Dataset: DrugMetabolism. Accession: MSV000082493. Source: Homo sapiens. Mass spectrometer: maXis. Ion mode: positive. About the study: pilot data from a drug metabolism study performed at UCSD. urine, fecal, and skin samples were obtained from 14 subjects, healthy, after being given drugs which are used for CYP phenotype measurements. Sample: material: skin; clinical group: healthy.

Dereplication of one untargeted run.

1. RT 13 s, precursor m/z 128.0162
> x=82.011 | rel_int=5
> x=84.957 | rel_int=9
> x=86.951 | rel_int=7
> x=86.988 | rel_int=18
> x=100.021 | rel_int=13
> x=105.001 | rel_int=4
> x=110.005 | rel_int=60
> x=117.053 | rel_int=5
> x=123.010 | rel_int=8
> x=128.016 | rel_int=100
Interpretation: Ion formula C5H6NOS+; adduct and structure open.
Peaks:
- 86.988 C3H3OS+ loss of C2H3N
- 100.021 C4H6NS+ loss of CO
- 110.005 C5H4NS+ loss of H2O
- 128.016 C5H6NOS+ (precursor)

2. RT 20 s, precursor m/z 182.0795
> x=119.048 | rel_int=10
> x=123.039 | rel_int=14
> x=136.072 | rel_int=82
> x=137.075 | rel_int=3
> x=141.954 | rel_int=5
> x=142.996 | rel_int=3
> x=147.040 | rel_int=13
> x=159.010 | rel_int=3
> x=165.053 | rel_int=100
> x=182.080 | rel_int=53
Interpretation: [M+H]+ of Tyrosine (C9H11NO3); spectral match. NC(Cc1ccc(O)cc1)C(=O)O.
Peaks:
- 119.048 C8H7O+ loss of CH5NO2
- 165.053 C9H9O3+ loss of NH3
- 182.080 C9H12NO3+ (precursor)

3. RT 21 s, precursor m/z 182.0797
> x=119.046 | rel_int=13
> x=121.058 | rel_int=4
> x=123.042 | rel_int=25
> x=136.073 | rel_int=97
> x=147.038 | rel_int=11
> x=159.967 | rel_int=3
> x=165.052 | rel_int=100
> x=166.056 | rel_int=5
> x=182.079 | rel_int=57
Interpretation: [M+H]+ of Tyrosine (C9H11NO3); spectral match. NC(Cc1ccc(O)cc1)C(=O)O Stereochemistry is not determined.
Peaks:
- 123.042 C7H7O2+ loss of C2H5NO
- 165.052 C9H9O3+ loss of NH3
- 182.079 C9H12NO3+ (precursor)
